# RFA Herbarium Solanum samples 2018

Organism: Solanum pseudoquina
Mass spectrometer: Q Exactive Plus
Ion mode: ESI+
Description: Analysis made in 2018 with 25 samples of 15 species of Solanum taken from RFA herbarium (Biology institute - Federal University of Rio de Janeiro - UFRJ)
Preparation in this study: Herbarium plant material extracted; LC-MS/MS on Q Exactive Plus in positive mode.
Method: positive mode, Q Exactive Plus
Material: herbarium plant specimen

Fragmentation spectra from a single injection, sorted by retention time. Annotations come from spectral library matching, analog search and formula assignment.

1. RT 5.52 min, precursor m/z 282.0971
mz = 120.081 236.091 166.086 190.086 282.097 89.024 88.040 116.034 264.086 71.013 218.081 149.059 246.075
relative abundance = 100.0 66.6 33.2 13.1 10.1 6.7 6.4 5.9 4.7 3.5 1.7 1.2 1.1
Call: C13H16NO6+; most likely C13H15NO6 as [M+H]+. No structure assigned. Class: Carboxylic acids and derivatives.
Peaks:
- m/z 282.097 precursor
- m/z 264.086 C13H14NO5+ loss of H2O
- m/z 236.091 C12H14NO4+ loss of CH2O2
- m/z 190.086 C11H12NO2+ loss of C2H4O4
- m/z 166.086 C9H12NO2+
- m/z 120.081 C8H10N+
- m/z 116.034 C4H6NO3+
- m/z 89.024 C3H5O3+
- m/z 88.040 C3H6NO2+
Candidates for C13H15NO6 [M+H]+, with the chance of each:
- 18% O=C(CC(O)C(=O)O)NC(Cc1ccccc1)C(=O)O (in silico)
- 5% O=C(O)CC(O)C(=O)NC(Cc1ccccc1)C(=O)O (in silico)
- 77% something else

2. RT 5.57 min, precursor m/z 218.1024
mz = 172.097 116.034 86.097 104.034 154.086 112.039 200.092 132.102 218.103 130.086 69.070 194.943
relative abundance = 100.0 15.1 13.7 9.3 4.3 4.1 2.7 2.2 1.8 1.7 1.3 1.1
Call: C9H16NO5+; most likely C9H15NO5 as [M+H]+. No structure assigned. Class: Carboxylic acids and derivatives.
Peaks:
- m/z 218.103 precursor
- m/z 172.097 C8H14NO3+ loss of CH2O2
- m/z 154.086 C8H12NO2+ loss of CH2O2 + H2O
- m/z 116.034 C4H6NO3+
- m/z 112.039 C5H6NO2+
- m/z 104.034 C3H6NO3+
- m/z 86.097 C5H12N+
Candidates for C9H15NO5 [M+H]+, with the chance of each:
- 20% 2-[(2-carboxyacetyl)amino]-4-methylpentanoic acid, CC(C)CC(NC(=O)CC(=O)O)C(=O)O (in silico)
- 80% something else

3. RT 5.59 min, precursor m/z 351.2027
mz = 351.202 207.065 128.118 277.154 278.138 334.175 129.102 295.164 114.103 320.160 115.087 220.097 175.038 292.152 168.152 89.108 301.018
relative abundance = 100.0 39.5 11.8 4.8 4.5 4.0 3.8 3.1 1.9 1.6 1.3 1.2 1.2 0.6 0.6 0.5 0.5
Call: C17H27N4O4+; most likely C17H26N4O4 as [M+H]+. No structure assigned. Class: Cinnamic acids and derivatives.
Peaks:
- m/z 351.202 precursor
- m/z 278.138 C15H20NO4+ loss of C2H7N3
- m/z 277.154 C15H21N2O3+ loss of C2H6N2O
- m/z 207.065 C11H11O4+
- m/z 129.102 C6H13N2O+
- m/z 128.118 C6H14N3+
- m/z 114.103 C5H12N3+
Candidates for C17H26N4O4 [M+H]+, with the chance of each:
- 12% CNC(=N)NCCCCNC(=O)C=Cc1cc(OC)c(O)c(OC)c1 (in silico)
- 88% something else

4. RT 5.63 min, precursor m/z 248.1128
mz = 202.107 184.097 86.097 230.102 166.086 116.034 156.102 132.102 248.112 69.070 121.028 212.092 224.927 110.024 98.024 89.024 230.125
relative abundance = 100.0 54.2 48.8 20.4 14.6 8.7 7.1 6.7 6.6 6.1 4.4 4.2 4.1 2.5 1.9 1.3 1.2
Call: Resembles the [M+H]+ spectrum of 2-(3-carboxypropanoylamino)-3-methylpentanoic acid (CCC(C)C(NC(=O)CCC(=O)O)C(=O)O, m/z 232.1179); the precursor differs by +O. That gives C10H17NO6 ([M+H]+). Likely change: an extra oxygen (hydroxylated or oxidized form). The formula is firmer than the structure.
Peaks:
- m/z 248.112 precursor
- m/z 230.102 C10H16NO5+ loss of H2O
- m/z 202.107 C9H16NO4+ loss of CH2O2
- m/z 184.097 C9H14NO3+ loss of CH2O2 + H2O
- m/z 132.102 C6H14NO2+
- m/z 116.034 C4H6NO3+
- m/z 89.024 C3H5O3+
- m/z 86.097 C5H12N+
- m/z 69.070 C5H9+

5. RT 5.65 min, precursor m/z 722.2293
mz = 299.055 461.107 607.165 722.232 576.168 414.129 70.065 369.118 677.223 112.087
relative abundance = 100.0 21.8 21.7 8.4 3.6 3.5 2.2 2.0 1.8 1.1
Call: Ion formula C33H40NO17+; adduct and structure open. Class: Flavonoids.
Peaks:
- m/z 722.232 precursor
- m/z 607.165 C28H31O15+
- m/z 461.107 C22H21O11+
- m/z 299.055 C16H11O6+

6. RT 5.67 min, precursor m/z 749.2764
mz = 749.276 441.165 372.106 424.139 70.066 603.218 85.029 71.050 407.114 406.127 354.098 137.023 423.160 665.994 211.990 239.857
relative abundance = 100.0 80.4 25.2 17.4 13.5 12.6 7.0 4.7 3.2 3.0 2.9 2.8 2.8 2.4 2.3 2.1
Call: No annotation.

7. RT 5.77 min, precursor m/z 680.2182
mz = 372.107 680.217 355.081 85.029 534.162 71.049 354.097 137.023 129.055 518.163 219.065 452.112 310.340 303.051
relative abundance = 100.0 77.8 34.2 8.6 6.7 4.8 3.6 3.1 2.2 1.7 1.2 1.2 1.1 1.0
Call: Ion formula C31H38NO16+; adduct and structure open. Class: Flavonoids.
Peaks:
- m/z 680.217 precursor
- m/z 534.162 C25H28NO12+
- m/z 372.107 C19H18NO7+
- m/z 355.081 C19H15O7+
- m/z 85.029 C4H5O2+
- m/z 71.049 C4H7O+

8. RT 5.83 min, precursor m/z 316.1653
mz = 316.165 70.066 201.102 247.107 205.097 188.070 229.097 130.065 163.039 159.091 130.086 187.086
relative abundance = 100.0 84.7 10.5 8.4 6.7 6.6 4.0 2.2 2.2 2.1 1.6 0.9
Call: C17H22N3O3+; most likely C17H21N3O3 as [M+H]+. No structure assigned. Class: Carboxylic acids and derivatives.
Peaks:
- m/z 316.165 precursor
- m/z 247.107 C13H15N2O3+ loss of C4H7N
- m/z 229.097 C13H13N2O2+ loss of C4H9NO
- m/z 205.097 C11H13N2O2+
- m/z 201.102 C12H13N2O+
- m/z 188.070 C11H10NO2+
- m/z 70.066 C4H8N+
Candidates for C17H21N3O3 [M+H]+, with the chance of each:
- 20% O=C(CC1CCCN1)NC(Cc1c[nH]c2ccccc12)C(=O)O (in silico)
- 80% something else

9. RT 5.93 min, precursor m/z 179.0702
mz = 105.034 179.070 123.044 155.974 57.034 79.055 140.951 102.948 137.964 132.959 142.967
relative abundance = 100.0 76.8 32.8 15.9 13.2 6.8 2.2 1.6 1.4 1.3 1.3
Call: Ion formula C10H11O3+; adduct and structure open. Class: Benzene and substituted derivatives.
Peaks:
- m/z 179.070 precursor
- m/z 123.044 C7H7O2+ loss of C3H4O
- m/z 105.034 C7H5O+ loss of C3H6O2
- m/z 79.055 C6H7+
- m/z 57.034 C3H5O+
Candidates, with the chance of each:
- 8% oxiran-2-ylmethyl benzoate, O=C(OCC1CO1)c1ccccc1 as [M+H]+
- 5% 2,3-dihydroxypropyl benzoate, O=C(OCC(O)CO)c1ccccc1 as [M+H-H2O]+
- 3% O=C(OCC=CO)c1ccccc1 as [M+H]+ (in silico)
- 84% something else

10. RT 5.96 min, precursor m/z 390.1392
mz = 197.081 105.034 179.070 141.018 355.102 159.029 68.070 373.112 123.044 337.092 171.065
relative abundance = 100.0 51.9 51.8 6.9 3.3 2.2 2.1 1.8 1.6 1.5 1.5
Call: C16H24NO10+; most likely C16H20O10 as [M+NH4]+. No structure assigned. Class: Organooxygen compounds.
Peaks:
- m/z 197.081 C10H13O4+
- m/z 179.070 C10H11O3+
- m/z 141.018 C6H5O4+
- m/z 105.034 C7H5O+
Candidates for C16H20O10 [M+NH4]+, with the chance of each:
- 30% O=C(OCC(O)COC1OC(C(=O)O)C(O)C(O)C1O)c1ccccc1
- 9% O=C(OCC(CO)OC1OC(C(=O)O)C(O)C(O)C1O)c1ccccc1 (in silico)
- 61% something else

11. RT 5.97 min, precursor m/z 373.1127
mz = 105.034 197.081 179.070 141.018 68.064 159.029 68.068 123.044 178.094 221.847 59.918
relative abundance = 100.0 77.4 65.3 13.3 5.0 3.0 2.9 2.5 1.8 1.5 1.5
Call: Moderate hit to 6-(3-benzoyloxy-2-hydroxypropoxy)-3,4,5-trihydroxyoxane-2-carboxylic acid, O=C(OCC(O)COC1OC(C(=O)O)C(O)C(O)C1O)c1ccccc1; C16H20O10 as [M+H]+. The formula is firmer than the structure. Compound class: Organic oxygen compounds / Organooxygen compounds.
Peaks:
- m/z 197.081 C10H13O4+
- m/z 179.070 C10H11O3+
- m/z 159.029 C6H7O5+
- m/z 141.018 C6H5O4+
- m/z 123.044 C7H7O2+
- m/z 105.034 C7H5O+

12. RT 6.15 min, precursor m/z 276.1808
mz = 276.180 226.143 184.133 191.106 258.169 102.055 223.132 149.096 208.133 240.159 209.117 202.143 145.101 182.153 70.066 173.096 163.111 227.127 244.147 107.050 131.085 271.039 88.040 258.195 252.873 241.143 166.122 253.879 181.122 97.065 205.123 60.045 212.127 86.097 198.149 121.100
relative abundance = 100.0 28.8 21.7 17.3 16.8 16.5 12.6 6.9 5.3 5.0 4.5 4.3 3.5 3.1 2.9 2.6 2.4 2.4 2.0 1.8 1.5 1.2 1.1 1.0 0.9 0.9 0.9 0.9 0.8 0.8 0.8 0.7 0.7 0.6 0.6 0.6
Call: C13H26NO5+; most likely C13H25NO5 as [M+H]+. No structure assigned.
Peaks:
- m/z 276.180 precursor
- m/z 258.169 C13H24NO4+ loss of H2O
- m/z 240.159 C13H22NO3+ loss of 2 H2O
- m/z 227.127 C12H19O4+ loss of CH7NO
- m/z 226.143 C12H20NO3+ loss of CH6O2
- m/z 223.132 C13H19O3+ loss of 2 H2O + NH3
- m/z 209.117 C12H17O3+ loss of CH9NO2
- m/z 208.133 C12H18NO2+ loss of CH8O3
- m/z 202.143 C10H20NO3+ loss of C3H6O2
- m/z 191.106 C12H15O2+ loss of CH11NO3
- m/z 184.133 C10H18NO2+ loss of C3H8O3
- m/z 182.153 C11H20NO+ loss of C2H6O4
- m/z 173.096 C12H13O+
- m/z 163.111 C11H15O+
- m/z 149.096 C10H13O+
- m/z 145.101 C11H13+
- m/z 131.085 C10H11+
- m/z 107.050 C7H7O+
- m/z 102.055 C4H8NO2+
- m/z 70.066 C4H8N+

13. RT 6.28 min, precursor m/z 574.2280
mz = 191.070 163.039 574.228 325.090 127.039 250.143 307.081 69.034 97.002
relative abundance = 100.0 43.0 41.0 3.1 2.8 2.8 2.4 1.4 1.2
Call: Formula only (level 4): ion C29H36NO11+; adduct uncertain.
Peaks:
- m/z 574.228 precursor
- m/z 191.070 C11H11O3+
- m/z 163.039 C9H7O3+

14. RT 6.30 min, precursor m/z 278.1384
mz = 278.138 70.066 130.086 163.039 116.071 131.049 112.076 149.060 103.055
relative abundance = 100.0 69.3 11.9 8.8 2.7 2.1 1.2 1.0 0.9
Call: C15H20NO4+; most likely C15H19NO4 as [M+H]+. No structure assigned. Class: Carboxylic acids and derivatives.
Peaks:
- m/z 278.138 precursor
- m/z 163.039 C9H7O3+
- m/z 130.086 C6H12NO2+
- m/z 70.066 C4H8N+
Candidates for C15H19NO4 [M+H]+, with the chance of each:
- 21% COC(=O)C1CCCN1C(=O)C(O)Cc1ccccc1 (in silico)
- 79% something else

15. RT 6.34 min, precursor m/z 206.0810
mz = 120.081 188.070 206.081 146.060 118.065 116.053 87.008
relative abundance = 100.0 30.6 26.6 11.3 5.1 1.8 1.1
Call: Ion formula C11H12NO3+; adduct and structure open.
Peaks:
- m/z 206.081 precursor
- m/z 188.070 C11H10NO2+ loss of H2O
- m/z 146.060 C9H8NO+ loss of C2H4O2
- m/z 120.081 C8H10N+ loss of C3H2O3
- m/z 118.065 C8H8N+ loss of C3H4O3

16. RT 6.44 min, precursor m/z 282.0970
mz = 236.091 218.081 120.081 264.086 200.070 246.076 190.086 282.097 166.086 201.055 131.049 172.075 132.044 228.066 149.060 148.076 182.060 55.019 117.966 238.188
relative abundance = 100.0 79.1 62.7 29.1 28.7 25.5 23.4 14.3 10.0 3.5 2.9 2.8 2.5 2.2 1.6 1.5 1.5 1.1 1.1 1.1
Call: C13H16NO6+; most likely C13H15NO6 as [M+H]+. No structure assigned. Class: Carboxylic acids and derivatives.
Peaks:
- m/z 282.097 precursor
- m/z 264.086 C13H14NO5+ loss of H2O
- m/z 246.076 C13H12NO4+ loss of 2 H2O
- m/z 236.091 C12H14NO4+ loss of CH2O2
- m/z 218.081 C12H12NO3+ loss of CH2O2 + H2O
- m/z 200.070 C12H10NO2+ loss of CH6O4
- m/z 190.086 C11H12NO2+ loss of C2H4O4
- m/z 166.086 C9H12NO2+
- m/z 120.081 C8H10N+
Candidates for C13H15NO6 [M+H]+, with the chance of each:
- 15% O=C(O)CC(O)C(=O)NC(Cc1ccccc1)C(=O)O (in silico)
- 7% O=C(CC(O)C(=O)O)NC(Cc1ccccc1)C(=O)O (in silico)
- 78% something else

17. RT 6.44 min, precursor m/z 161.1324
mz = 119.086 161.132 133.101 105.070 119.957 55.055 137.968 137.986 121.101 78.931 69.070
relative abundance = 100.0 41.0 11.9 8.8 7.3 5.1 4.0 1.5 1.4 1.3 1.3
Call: Ion formula C12H17+; adduct and structure open.
Peaks:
- m/z 161.132 precursor
- m/z 133.101 C10H13+ loss of C2H4
- m/z 119.086 C9H11+ loss of C3H6
- m/z 105.070 C8H9+ loss of C4H8
- m/z 55.055 C4H7+

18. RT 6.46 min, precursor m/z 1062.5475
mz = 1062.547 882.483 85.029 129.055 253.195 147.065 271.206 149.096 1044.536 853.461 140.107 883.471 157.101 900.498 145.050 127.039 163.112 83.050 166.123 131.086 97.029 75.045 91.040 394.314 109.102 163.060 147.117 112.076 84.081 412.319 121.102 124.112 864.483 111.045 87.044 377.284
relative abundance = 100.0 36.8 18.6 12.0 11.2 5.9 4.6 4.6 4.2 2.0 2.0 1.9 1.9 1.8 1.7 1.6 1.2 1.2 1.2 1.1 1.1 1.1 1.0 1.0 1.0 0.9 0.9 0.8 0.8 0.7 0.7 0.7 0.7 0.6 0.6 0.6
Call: C51H84NO22+; most likely C51H83NO22 as [M+H]+. No structure assigned. Class: Steroids and steroid derivatives.
Peaks:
- m/z 1062.547 precursor
- m/z 1044.536 C51H82NO21+ loss of H2O
- m/z 900.498 C45H74NO17+
- m/z 882.483 C45H72NO16+
- m/z 853.461 C44H69O16+
- m/z 271.206 C19H27O+
- m/z 253.195 C19H25+
- m/z 157.101 C12H13+
- m/z 149.096 C10H13O+
- m/z 147.065 C6H11O4+
- m/z 145.050 C6H9O4+
- m/z 140.107 C8H14NO+
- m/z 129.055 C6H9O3+
- m/z 127.039 C6H7O3+
- m/z 85.029 C4H5O2+
